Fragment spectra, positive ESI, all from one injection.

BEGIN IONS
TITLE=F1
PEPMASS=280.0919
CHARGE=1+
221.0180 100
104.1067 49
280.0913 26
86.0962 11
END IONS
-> [M+Na]+ of C8H20NO6P: Glycero-3-phosphocholine, C[N+](C)(C)CCOP(=O)([O-])OCC(O)CO. Likely class: Glycerophospholipids. RT = 63 s.
Structure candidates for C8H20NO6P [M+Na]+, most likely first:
- Glycero-3-phosphocholine, C[N+](C)(C)CCOP(=O)([O-])OCC(O)CO (0.98)
- none of these (0.02)
Peaks:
- 86.0962 = C5H12N+
- 104.1067 = C5H14NO+ choline
- 221.0180 = C5H11NaO6P+ (piece *CCOP(=O)([O-])OCC(O)CO)
- 280.0913 = C8H20NNaO6P+ (precursor)

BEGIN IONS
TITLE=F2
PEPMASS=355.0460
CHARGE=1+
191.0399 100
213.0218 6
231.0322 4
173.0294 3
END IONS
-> Unknown. RT = 65 s

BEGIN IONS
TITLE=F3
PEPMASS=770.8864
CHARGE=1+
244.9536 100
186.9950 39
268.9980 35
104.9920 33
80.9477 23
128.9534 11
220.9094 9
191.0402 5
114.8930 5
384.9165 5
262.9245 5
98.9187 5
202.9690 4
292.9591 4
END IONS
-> No confident match or formula. RT = 67 s

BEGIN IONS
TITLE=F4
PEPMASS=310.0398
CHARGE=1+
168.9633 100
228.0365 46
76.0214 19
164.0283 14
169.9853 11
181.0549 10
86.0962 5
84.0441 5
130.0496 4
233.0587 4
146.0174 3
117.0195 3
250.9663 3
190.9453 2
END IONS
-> Unknown. RT = 69 s

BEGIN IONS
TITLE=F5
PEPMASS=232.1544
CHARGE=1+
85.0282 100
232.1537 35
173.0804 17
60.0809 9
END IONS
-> C11H22NO4, seen as [M]+: CAR 4:0. (acylcarnitine). RT = 75 s.
Peaks:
- 60.0809 = C3H10N+
- 85.0282 = C4H5O2+
- 173.0804 = C8H13O4+ (C3H9N lost)
- 232.1537 = C11H22NO4+ (precursor)

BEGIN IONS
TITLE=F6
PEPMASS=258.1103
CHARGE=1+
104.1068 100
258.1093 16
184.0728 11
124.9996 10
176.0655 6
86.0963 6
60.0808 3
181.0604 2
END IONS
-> Putatively Glycero-3-phosphocholine (C8H20NO6P, [M+H]+): C[N+](C)(C)CCOP(=O)([O-])OCC(O)CO. Belongs to Glycerophospholipids. RT = 76 s.
Peaks:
- 60.0808 = C3H10N+
- 86.0963 = C5H12N+
- 104.1068 = C5H14NO+
- 124.9996 = C2H6O4P+
- 184.0728 = C5H15NO4P+ (C3H6O2 lost)
- 258.1093 = C8H21NO6P+ (precursor)

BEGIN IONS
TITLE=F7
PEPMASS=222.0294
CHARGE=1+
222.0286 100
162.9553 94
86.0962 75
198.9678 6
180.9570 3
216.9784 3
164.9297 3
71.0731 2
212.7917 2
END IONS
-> [M+K]+ of C5H14NO4P: Phosphocholine, C[N+](C)(C)CCOP(=O)([O-])O. RT = 80 s.
Structure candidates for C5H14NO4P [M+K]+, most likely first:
- Phosphocholine, C[N+](C)(C)CCOP(=O)([O-])O (0.91)
- none of these (0.09)
Peaks:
- 86.0962 = C5H12N+
- 162.9553 = C2H5KO4P+ (C3H9N lost)
- 222.0286 = C5H14KNO4P+ (precursor)

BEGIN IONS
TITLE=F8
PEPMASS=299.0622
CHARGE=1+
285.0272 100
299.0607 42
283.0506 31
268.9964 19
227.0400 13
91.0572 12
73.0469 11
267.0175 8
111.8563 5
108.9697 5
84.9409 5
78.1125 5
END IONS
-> Not annotated. RT = 104 s

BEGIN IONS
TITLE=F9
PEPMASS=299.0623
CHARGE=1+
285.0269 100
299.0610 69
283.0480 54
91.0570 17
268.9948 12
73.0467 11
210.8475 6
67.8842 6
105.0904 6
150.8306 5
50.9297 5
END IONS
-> No annotation. RT = 155 s

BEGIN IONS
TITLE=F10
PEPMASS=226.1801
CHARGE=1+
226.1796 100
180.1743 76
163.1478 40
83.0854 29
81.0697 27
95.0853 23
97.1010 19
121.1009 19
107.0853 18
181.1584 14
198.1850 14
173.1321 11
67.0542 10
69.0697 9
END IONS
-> Ion formula C13H24NO2+; adduct and structure open. RT = 171 s.
Structure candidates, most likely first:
- 13-amino-13-oxotridecanoic acid, NC(=O)CCCCCCCCCCCC(=O)O as [M+H-H2O]+ (in silico) (0.09)
- azacyclotetradecane-2,14-dione, O=C1CCCCCCCCCCCC(=O)N1 as [M+H]+ (0.03)
- 12-(methylamino)-12-oxododecanoic acid, CNC(=O)CCCCCCCCCCC(=O)O as [M+H-H2O]+ (0.03)
- none of these (0.85)
Peaks:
- 67.0542 = C5H7+
- 69.0697 = C5H9+
- 81.0697 = C6H9+
- 83.0854 = C6H11+
- 95.0853 = C7H11+
- 97.1010 = C7H13+
- 107.0853 = C8H11+
- 121.1009 = C9H13+
- 163.1478 = C12H19+ (CH5NO2 lost)
- 173.1321 = C13H17+ (2 H2O + NH3 lost)
- 180.1743 = C12H22N+ (CH2O2 lost)
- 181.1584 = C12H21O+ (CH3NO lost)
- 198.1850 = C12H24NO+ (CO lost)
- 226.1796 = C13H24NO2+ (precursor)

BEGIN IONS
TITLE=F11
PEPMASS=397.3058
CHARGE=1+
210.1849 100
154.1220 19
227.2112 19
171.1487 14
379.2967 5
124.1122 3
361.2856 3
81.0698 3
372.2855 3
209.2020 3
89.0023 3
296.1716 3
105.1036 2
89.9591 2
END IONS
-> Ion formula C22H41N2O4+; adduct and structure open. RT = 238 s.
Peaks:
- 154.1220 = C9H16NO+
- 171.1487 = C9H19N2O+
- 210.1849 = C13H24NO+
- 227.2112 = C13H27N2O+

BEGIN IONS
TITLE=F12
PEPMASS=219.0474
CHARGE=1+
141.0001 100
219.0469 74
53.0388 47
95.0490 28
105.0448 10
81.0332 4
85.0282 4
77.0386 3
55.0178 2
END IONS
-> Putatively Diphenylsulfone (C12H10O2S, [M+H]+): O=S(=O)(c1ccccc1)c1ccccc1 Isomers are not excluded. (Benzene and substituted derivatives). RT = 245 s.
Peaks:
- 53.0388 = C4H5+
- 55.0178 = C3H3O+
- 77.0386 = C6H5+ phenyl
- 81.0332 = C5H5O+
- 95.0490 = C6H7O+
- 141.0001 = C6H5O2S+ (piece *S(=O)(=O)c1ccccc1)
- 219.0469 = C12H11O2S+ (precursor)

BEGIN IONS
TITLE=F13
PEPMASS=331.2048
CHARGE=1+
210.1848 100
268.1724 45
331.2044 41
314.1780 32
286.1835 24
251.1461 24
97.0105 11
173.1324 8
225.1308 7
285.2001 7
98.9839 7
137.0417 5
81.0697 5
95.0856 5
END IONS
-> Ion formula C16H31N2O3S+; adduct and structure open. Likely class: Carboxylic acids and derivatives. RT = 249 s.
Peaks:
- 81.0697 = C6H9+
- 95.0856 = C7H11+
- 97.0105 = C5H5S+
- 137.0417 = C8H9S+
- 173.1324 = C13H17+
- 210.1848 = C13H24NO+
- 225.1308 = C13H21OS+
- 251.1461 = C15H23OS+ (CH8N2O2 lost)
- 268.1724 = C15H26NOS+ (CH5NO2 lost)
- 286.1835 = C15H28NO2S+ (CH3NO lost)
- 314.1780 = C16H28NO3S+ (NH3 lost)
- 331.2044 = C16H31N2O3S+ (precursor)

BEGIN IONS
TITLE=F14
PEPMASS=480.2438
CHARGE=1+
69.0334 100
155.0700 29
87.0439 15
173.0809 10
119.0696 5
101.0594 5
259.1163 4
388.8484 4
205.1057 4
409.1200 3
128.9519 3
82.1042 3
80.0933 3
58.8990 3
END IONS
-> C21H38NO11+; most likely C21H34O11 as [M+NH4]+. No structure assigned. Likely class: Carboxylic acids and derivatives. RT = 253 s.
Structure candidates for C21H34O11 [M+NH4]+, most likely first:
- COC(=O)CC(C)OC(=O)CC(C)OC(=O)CC(C)OC(=O)CC(C)OC(=O)CC(C)O (in silico) (0.20)
- none of these (0.80)
Peaks:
- 69.0334 = C4H5O+
- 87.0439 = C4H7O2+
- 101.0594 = C5H9O2+
- 119.0696 = C5H11O3+
- 155.0700 = C8H11O3+
- 173.0809 = C8H13O4+
- 205.1057 = C9H17O5+
- 259.1163 = C12H19O6+

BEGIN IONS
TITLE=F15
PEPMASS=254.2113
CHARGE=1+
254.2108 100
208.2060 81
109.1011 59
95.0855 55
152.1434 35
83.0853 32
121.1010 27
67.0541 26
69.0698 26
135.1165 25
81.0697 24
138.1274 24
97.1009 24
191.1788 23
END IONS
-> Ion formula C15H28NO2+; adduct and structure open. RT = 263 s.
Peaks:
- 67.0541 = C5H7+
- 69.0698 = C5H9+
- 81.0697 = C6H9+
- 83.0853 = C6H11+
- 95.0855 = C7H11+
- 97.1009 = C7H13+
- 109.1011 = C8H13+
- 121.1010 = C9H13+
- 135.1165 = C10H15+
- 138.1274 = C9H16N+
- 152.1434 = C10H18N+
- 191.1788 = C14H23+ (CH5NO2 lost)
- 208.2060 = C14H26N+ (CH2O2 lost)
- 254.2108 = C15H28NO2+ (precursor)

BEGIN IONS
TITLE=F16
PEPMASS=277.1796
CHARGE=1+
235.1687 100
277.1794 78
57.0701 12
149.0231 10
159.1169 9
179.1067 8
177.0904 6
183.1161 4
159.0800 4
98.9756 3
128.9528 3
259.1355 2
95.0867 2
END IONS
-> Ion formula C17H25O3+; adduct and structure open. RT = 267 s.
Peaks:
- 57.0701 = C4H9+
- 149.0231 = C8H5O3+
- 159.1169 = C12H15+
- 177.0904 = C11H13O2+
- 179.1067 = C11H15O2+ (C6H10O lost)
- 235.1687 = C15H23O2+ (C2H2O lost)
- 277.1794 = C17H25O3+ (precursor)

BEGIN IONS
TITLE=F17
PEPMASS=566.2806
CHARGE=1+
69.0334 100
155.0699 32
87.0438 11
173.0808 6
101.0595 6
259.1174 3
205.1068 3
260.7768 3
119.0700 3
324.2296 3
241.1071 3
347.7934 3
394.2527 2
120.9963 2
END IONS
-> C25H44NO13+; most likely C25H40O13 as [M+NH4]+. No structure assigned. Likely class: Carboxylic acids and derivatives. RT = 268 s.
Structure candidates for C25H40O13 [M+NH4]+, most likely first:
- COC(=O)CC(C)OC(=O)CC(C)OC(=O)CC(C)OC(=O)CC(C)OC(=O)CC(C)OC(=O)CC(C)O (in silico) (0.20)
- none of these (0.80)
Peaks:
- 69.0334 = C4H5O+
- 87.0438 = C4H7O2+
- 101.0595 = C5H9O2+
- 155.0699 = C8H11O3+
- 173.0808 = C8H13O4+

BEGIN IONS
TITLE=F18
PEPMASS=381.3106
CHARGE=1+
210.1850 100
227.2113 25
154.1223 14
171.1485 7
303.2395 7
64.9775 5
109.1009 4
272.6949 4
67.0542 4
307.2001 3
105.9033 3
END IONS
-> C22H41N2O3+; most likely C22H40N2O3 as [M+H]+. No structure assigned. RT = 272 s.
Peaks:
- 154.1223 = C9H16NO+
- 171.1485 = C9H19N2O+
- 210.1850 = C13H24NO+
- 227.2113 = C13H27N2O+

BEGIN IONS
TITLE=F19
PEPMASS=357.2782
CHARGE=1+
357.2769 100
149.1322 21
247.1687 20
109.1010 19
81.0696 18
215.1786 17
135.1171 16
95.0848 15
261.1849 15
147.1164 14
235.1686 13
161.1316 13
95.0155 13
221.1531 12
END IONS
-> Ion formula C24H37O2+; adduct and structure open. Likely class: Steroids and steroid derivatives. RT = 307 s.
Peaks:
- 81.0696 = C6H9+
- 95.0848 = C7H11+
- 109.1010 = C8H13+
- 135.1171 = C10H15+
- 147.1164 = C11H15+
- 149.1322 = C11H17+
- 161.1316 = C12H17+
- 215.1786 = C16H23+
- 221.1531 = C14H21O2+
- 235.1686 = C15H23O2+
- 247.1687 = C16H23O2+
- 261.1849 = C17H25O2+ (C7H12 lost)
- 357.2769 = C24H37O2+ (precursor)

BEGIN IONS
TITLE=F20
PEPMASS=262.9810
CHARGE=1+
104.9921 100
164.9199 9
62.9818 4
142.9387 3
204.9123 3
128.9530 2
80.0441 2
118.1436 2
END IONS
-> Not annotated. RT = 309 s

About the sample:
Species: Homo sapiens
Acquired on: Thermo Q Exactive Orbitrap
Genotype: wild type
Material: lung cancer cells
Method: reversed phase C18, positive mode
Strain: A549
Treatment: 13C3 serine tracer
Time: 24 hours
Study: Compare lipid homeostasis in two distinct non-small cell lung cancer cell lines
